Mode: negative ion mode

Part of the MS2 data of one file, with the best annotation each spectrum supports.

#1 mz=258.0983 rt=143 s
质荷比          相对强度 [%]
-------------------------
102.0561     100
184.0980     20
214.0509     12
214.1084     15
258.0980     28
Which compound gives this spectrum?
C11H16NO6-; most likely C11H17NO6 as [M-H]-. No structure assigned. Estimated probability 0.98.
Peaks:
m/z 102.0561 C4H8NO2-
m/z 184.0980 C9H14NO3- (loss of C2H2O3)
m/z 214.1084 C10H16NO4- (loss of CO2)
m/z 258.0980 C11H16NO6- (precursor)
Candidates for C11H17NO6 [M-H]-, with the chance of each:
2-[[2-(oxolan-2-yl)acetyl]amino]pentanedioic acid, O=C(O)CCC(NC(=O)CC1CCCO1)C(=O)O 0.13
CC(=CC(=O)NC(CCC(=O)O)C(=O)O)CCO (in silico) 0.09
2-[(2-methyloxolane-2-carbonyl)amino]pentanedioic acid, CC1(C(=O)NC(CCC(=O)O)C(=O)O)CCCO1 0.04
CC(=O)CCCC(=O)NC(CCC(=O)O)C(=O)O (in silico) 0.03
other 0.71

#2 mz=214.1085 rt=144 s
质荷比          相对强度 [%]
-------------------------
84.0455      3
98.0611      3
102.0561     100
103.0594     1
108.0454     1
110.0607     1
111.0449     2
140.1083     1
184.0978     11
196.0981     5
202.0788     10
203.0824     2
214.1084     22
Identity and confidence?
Composition C10H16NO4-; not identified further. Estimated probability 1.00.
Peaks:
m/z 102.0561 C4H8NO2-
m/z 184.0978 C9H14NO3- (loss of CH2O)
m/z 196.0981 C10H14NO3- (loss of H2O)
m/z 214.1084 C10H16NO4- (precursor)

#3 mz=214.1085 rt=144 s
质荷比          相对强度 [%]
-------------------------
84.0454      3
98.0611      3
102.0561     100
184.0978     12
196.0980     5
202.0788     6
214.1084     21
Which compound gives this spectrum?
Composition C10H16NO4-; not identified further. Estimated probability 1.00.
Peaks:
m/z 102.0561 C4H8NO2-
m/z 184.0978 C9H14NO3- (loss of CH2O)
m/z 196.0980 C10H14NO3- (loss of H2O)
m/z 214.1084 C10H16NO4- (precursor)

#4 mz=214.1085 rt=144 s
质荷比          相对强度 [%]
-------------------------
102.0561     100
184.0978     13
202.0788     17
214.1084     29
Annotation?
C10H16NO4-; most likely C10H17NO4 as [M-H]-. No structure assigned. Estimated probability 0.99.
Peaks:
m/z 102.0561 C4H8NO2-
m/z 184.0978 C9H14NO3- (loss of CH2O)
m/z 214.1084 C10H16NO4- (precursor)
Candidates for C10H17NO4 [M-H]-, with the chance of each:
Fuscoatramide, CC(=CC(=O)NCCCC(=O)O)CCO 0.17
other 0.83

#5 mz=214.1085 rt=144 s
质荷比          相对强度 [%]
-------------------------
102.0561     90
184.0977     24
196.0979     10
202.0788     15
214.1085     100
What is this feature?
C10H16NO4-; most likely C10H17NO4 as [M-H]-. No structure assigned. Estimated probability 0.99.
Peaks:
m/z 102.0561 C4H8NO2-
m/z 184.0977 C9H14NO3- (loss of CH2O)
m/z 196.0979 C10H14NO3- (loss of H2O)
m/z 214.1085 C10H16NO4- (precursor)
Candidates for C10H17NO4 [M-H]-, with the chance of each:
Fuscoatramide, CC(=CC(=O)NCCCC(=O)O)CCO 0.17
other 0.83

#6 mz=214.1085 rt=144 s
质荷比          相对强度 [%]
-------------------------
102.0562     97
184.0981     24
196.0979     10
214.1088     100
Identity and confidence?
C10H16NO4-; most likely C10H17NO4 as [M-H]-. No structure assigned. Estimated probability 0.99.
Peaks:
m/z 102.0562 C4H8NO2-
m/z 184.0981 C9H14NO3- (loss of CH2O)
m/z 196.0979 C10H14NO3- (loss of H2O)
m/z 214.1088 C10H16NO4- (precursor)
Candidates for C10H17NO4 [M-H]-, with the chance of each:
Fuscoatramide, CC(=CC(=O)NCCCC(=O)O)CCO 0.17
other 0.83

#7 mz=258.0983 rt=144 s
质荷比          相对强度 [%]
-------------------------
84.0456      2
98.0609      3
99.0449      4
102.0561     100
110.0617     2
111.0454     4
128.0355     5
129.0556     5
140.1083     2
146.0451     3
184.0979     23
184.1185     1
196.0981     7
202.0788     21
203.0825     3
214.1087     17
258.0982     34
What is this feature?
Composition C11H16NO6-; not identified further. Estimated probability 1.00.
Peaks:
m/z 102.0561 C4H8NO2-
m/z 111.0454 C6H7O2-
m/z 128.0355 C5H6NO3-
m/z 129.0556 C6H9O3-
m/z 184.0979 C9H14NO3- (loss of C2H2O3)
m/z 196.0981 C10H14NO3- (loss of CH2O3)
m/z 214.1087 C10H16NO4- (loss of CO2)
m/z 258.0982 C11H16NO6- (precursor)

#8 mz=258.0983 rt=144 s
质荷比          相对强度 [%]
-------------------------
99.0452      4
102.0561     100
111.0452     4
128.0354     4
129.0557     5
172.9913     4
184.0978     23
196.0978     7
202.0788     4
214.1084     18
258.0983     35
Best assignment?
Composition C11H16NO6-; not identified further. Estimated probability 1.00.
Peaks:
m/z 102.0561 C4H8NO2-
m/z 111.0452 C6H7O2-
m/z 128.0354 C5H6NO3-
m/z 129.0557 C6H9O3-
m/z 184.0978 C9H14NO3- (loss of C2H2O3)
m/z 196.0978 C10H14NO3- (loss of CH2O3)
m/z 214.1084 C10H16NO4- (loss of CO2)
m/z 258.0983 C11H16NO6- (precursor)

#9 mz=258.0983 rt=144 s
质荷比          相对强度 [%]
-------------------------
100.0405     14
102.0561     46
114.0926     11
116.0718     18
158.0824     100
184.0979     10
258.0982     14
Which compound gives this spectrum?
Ion formula probably C11H16NO6-. Estimated probability 0.88.
Peaks:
m/z 100.0405 C4H6NO2-
m/z 102.0561 C4H8NO2-
m/z 114.0926 C6H12NO-
m/z 116.0718 C5H10NO2-
m/z 158.0824 C7H12NO3-
m/z 184.0979 C9H14NO3- (loss of C2H2O3)
m/z 258.0982 C11H16NO6- (precursor)

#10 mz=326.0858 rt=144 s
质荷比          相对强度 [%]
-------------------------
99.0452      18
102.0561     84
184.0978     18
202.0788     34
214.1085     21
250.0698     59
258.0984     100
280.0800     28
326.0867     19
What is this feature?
Composition C12H17NNaO8-; not identified further. This ion alone may not settle the call. Estimated probability 0.97.
Peaks:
m/z 99.0452 C5H7O2-
m/z 102.0561 C4H8NO2-
m/z 184.0978 C9H14NO3-
m/z 214.1085 C10H16NO4-
m/z 250.0698 C10H13NNaO5- (loss of C2H4O3)
m/z 258.0984 C11H16NO6- (loss of CHNaO2)
m/z 280.0800 C11H15NNaO6- (loss of CH2O2)
m/z 326.0867 C12H17NNaO8- (precursor)

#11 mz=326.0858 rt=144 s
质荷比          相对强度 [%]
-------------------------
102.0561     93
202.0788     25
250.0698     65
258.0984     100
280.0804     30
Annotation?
Composition C12H17NNaO8-; not identified further. This ion alone may not settle the call. Estimated probability 0.96.
Peaks:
m/z 102.0561 C4H8NO2-
m/z 250.0698 C10H13NNaO5- (loss of C2H4O3)
m/z 258.0984 C11H16NO6- (loss of CHNaO2)
m/z 280.0804 C11H15NNaO6- (loss of CH2O2)

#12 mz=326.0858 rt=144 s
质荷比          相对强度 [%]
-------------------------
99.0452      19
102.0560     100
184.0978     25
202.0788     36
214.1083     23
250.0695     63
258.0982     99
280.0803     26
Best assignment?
Composition C12H17NNaO8-; not identified further. This ion alone may not settle the call. Estimated probability 0.97.
Peaks:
m/z 99.0452 C5H7O2-
m/z 102.0560 C4H8NO2-
m/z 184.0978 C9H14NO3-
m/z 214.1083 C10H16NO4-
m/z 250.0695 C10H13NNaO5- (loss of C2H4O3)
m/z 258.0982 C11H16NO6- (loss of CHNaO2)
m/z 280.0803 C11H15NNaO6- (loss of CH2O2)

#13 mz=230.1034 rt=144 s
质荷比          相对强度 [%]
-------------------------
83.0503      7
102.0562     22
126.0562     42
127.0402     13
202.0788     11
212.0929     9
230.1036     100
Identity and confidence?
Composition C10H16NO5-; not identified further. Estimated probability 1.00.
Peaks:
m/z 83.0503 C5H7O-
m/z 102.0562 C4H8NO2-
m/z 126.0562 C6H8NO2-
m/z 127.0402 C6H7O3-
m/z 212.0929 C10H14NO4- (loss of H2O)
m/z 230.1036 C10H16NO5- (precursor)

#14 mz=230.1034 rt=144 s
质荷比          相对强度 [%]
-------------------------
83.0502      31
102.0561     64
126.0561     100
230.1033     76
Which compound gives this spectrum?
C10H16NO5-; most likely C10H17NO5 as [M-H]-. No structure assigned. Class: Carboxylic acids and derivatives. Estimated probability 0.91.
Peaks:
m/z 83.0502 C5H7O-
m/z 102.0561 C4H8NO2-
m/z 126.0561 C6H8NO2-
m/z 230.1033 C10H16NO5- (precursor)

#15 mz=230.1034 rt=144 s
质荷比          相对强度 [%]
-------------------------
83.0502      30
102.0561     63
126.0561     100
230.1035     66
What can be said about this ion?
C10H16NO5-; most likely C10H17NO5 as [M-H]-. No structure assigned. Class: Carboxylic acids and derivatives. Estimated probability 0.91.
Peaks:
m/z 83.0502 C5H7O-
m/z 102.0561 C4H8NO2-
m/z 126.0561 C6H8NO2-
m/z 230.1035 C10H16NO5- (precursor)

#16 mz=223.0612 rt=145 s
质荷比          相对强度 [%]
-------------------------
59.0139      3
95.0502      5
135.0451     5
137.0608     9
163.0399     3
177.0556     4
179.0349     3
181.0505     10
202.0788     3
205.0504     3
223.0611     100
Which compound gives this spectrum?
Composition C11H11O5-; not identified further. Estimated probability 1.00.
Peaks:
m/z 59.0139 C2H3O2-
m/z 95.0502 C6H7O-
m/z 135.0451 C8H7O2- (loss of C3H4O3)
m/z 137.0608 C8H9O2- (loss of C3H2O3)
m/z 163.0399 C9H7O3- (loss of C2H4O2)
m/z 177.0556 C10H9O3- (loss of CH2O2)
m/z 179.0349 C9H7O4- (loss of C2H4O)
m/z 181.0505 C9H9O4- (loss of C2H2O)
m/z 205.0504 C11H9O4- (loss of H2O)
m/z 223.0611 C11H11O5- (precursor)

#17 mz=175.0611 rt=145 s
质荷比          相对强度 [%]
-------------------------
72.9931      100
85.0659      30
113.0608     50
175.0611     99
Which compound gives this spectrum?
Composition C7H11O5-; not identified further. Estimated probability 1.00.
Peaks:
m/z 72.9931 C2HO3-
m/z 85.0659 C5H9O- (loss of C2H2O4)
m/z 113.0608 C6H9O2- (loss of CH2O3)
m/z 175.0611 C7H11O5- (precursor)

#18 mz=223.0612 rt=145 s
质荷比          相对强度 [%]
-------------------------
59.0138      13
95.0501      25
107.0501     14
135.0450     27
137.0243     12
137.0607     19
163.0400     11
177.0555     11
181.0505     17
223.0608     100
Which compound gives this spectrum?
Composition C11H11O5-; not identified further. Estimated probability 1.00.
Peaks:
m/z 59.0138 C2H3O2-
m/z 95.0501 C6H7O-
m/z 107.0501 C7H7O-
m/z 135.0450 C8H7O2- (loss of C3H4O3)
m/z 137.0243 C7H5O3- (loss of C4H6O2)
m/z 137.0607 C8H9O2- (loss of C3H2O3)
m/z 163.0400 C9H7O3- (loss of C2H4O2)
m/z 177.0555 C10H9O3- (loss of CH2O2)
m/z 181.0505 C9H9O4- (loss of C2H2O)
m/z 223.0608 C11H11O5- (precursor)

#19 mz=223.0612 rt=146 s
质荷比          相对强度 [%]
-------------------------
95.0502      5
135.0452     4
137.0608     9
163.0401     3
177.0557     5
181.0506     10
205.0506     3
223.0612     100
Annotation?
Composition C11H11O5-; not identified further. Estimated probability 1.00.
Peaks:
m/z 95.0502 C6H7O-
m/z 135.0452 C8H7O2- (loss of C3H4O3)
m/z 137.0608 C8H9O2- (loss of C3H2O3)
m/z 163.0401 C9H7O3- (loss of C2H4O2)
m/z 177.0557 C10H9O3- (loss of CH2O2)
m/z 181.0506 C9H9O4- (loss of C2H2O)
m/z 205.0506 C11H9O4- (loss of H2O)
m/z 223.0612 C11H11O5- (precursor)

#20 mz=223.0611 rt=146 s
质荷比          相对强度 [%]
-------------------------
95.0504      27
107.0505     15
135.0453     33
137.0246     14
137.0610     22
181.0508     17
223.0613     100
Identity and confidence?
Composition C11H11O5-; not identified further. Estimated probability 1.00.
Peaks:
m/z 95.0504 C6H7O-
m/z 107.0505 C7H7O-
m/z 135.0453 C8H7O2- (loss of C3H4O3)
m/z 137.0246 C7H5O3- (loss of C4H6O2)
m/z 137.0610 C8H9O2- (loss of C3H2O3)
m/z 181.0508 C9H9O4- (loss of C2H2O)
m/z 223.0613 C11H11O5- (precursor)

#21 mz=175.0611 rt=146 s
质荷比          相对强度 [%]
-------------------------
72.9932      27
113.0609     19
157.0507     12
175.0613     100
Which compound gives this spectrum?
Composition C7H11O5-; not identified further. Estimated probability 1.00.
Peaks:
m/z 72.9932 C2HO3-
m/z 113.0609 C6H9O2- (loss of CH2O3)
m/z 157.0507 C7H9O4- (loss of H2O)
m/z 175.0613 C7H11O5- (precursor)

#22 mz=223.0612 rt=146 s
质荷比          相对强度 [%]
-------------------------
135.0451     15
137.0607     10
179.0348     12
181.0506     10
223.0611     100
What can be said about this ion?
Composition C11H11O5-; not identified further. Estimated probability 1.00.
Peaks:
m/z 135.0451 C8H7O2- (loss of C3H4O3)
m/z 137.0607 C8H9O2- (loss of C3H2O3)
m/z 179.0348 C9H7O4- (loss of C2H4O)
m/z 181.0506 C9H9O4- (loss of C2H2O)
m/z 223.0611 C11H11O5- (precursor)

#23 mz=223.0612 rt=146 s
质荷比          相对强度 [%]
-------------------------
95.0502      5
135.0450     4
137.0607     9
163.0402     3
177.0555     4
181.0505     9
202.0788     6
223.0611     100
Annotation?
Composition C11H11O5-; not identified further. Estimated probability 1.00.
Peaks:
m/z 95.0502 C6H7O-
m/z 135.0450 C8H7O2- (loss of C3H4O3)
m/z 137.0607 C8H9O2- (loss of C3H2O3)
m/z 163.0402 C9H7O3- (loss of C2H4O2)
m/z 177.0555 C10H9O3- (loss of CH2O2)
m/z 181.0505 C9H9O4- (loss of C2H2O)
m/z 223.0611 C11H11O5- (precursor)

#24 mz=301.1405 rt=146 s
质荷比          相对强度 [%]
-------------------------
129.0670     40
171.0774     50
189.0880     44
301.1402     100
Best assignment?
Composition C13H21N2O6-; not identified further. Estimated probability 0.91.
Peaks:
m/z 129.0670 C5H9N2O2-
m/z 171.0774 C7H11N2O3-
m/z 189.0880 C7H13N2O4-
m/z 301.1402 C13H21N2O6- (precursor)

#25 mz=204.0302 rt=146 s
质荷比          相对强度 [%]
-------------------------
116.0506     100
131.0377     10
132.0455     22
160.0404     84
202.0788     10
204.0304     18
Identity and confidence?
Composition C10H6NO4-; not identified further. Class: Quinolines and derivatives. Estimated probability 1.00.
Peaks:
m/z 116.0506 C8H6N- (loss of C2O4)
m/z 131.0377 C8H5NO-•
m/z 132.0455 C8H6NO- (loss of C2O3)
m/z 160.0404 C9H6NO2- (loss of CO2)
m/z 204.0304 C10H6NO4- (precursor)

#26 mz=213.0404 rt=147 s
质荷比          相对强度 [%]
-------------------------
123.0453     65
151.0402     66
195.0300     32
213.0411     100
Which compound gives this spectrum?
Composition C9H9O6-; not identified further. Estimated probability 1.00.
Peaks:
m/z 123.0453 C7H7O2- (loss of C2H2O4)
m/z 151.0402 C8H7O3- (loss of CH2O3)
m/z 195.0300 C9H7O5- (loss of H2O)
m/z 213.0411 C9H9O6- (precursor)

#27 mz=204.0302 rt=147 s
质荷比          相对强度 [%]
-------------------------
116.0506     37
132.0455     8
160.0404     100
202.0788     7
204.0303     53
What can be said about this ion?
C10H6NO4-; most likely C10H7NO4 as [M-H]-. No structure assigned. Class: Quinolines and derivatives. Estimated probability 1.00.
Peaks:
m/z 116.0506 C8H6N- (loss of C2O4)
m/z 132.0455 C8H6NO- (loss of C2O3)
m/z 160.0404 C9H6NO2- (loss of CO2)
m/z 204.0303 C10H6NO4- (precursor)

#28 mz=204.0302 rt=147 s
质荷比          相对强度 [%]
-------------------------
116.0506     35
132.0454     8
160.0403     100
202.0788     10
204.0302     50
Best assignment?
C10H6NO4-; most likely C10H7NO4 as [M-H]-. No structure assigned. Class: Quinolines and derivatives. Estimated probability 0.99.
Peaks:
m/z 116.0506 C8H6N- (loss of C2O4)
m/z 132.0454 C8H6NO- (loss of C2O3)
m/z 160.0403 C9H6NO2- (loss of CO2)
m/z 204.0302 C10H6NO4- (precursor)

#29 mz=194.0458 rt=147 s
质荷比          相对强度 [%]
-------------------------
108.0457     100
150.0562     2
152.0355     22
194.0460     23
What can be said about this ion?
C9H8NO4-; most likely C9H9NO4 as [M-H]-. No structure assigned. Class: Benzene and substituted derivatives. Estimated probability 1.00.
Peaks:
m/z 108.0457 C6H6NO- (loss of C3H2O3)
m/z 152.0355 C7H6NO3- (loss of C2H2O)
m/z 194.0460 C9H8NO4- (precursor)
Candidates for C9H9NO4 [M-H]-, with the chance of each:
4-acetamido-3-hydroxybenzoic acid, CC(=O)Nc1ccc(C(=O)O)cc1O 0.10
3-Acetamido-4-hydroxybenzoic acid, CC(=O)Nc1cc(C(=O)O)ccc1O 0.04
other 0.86
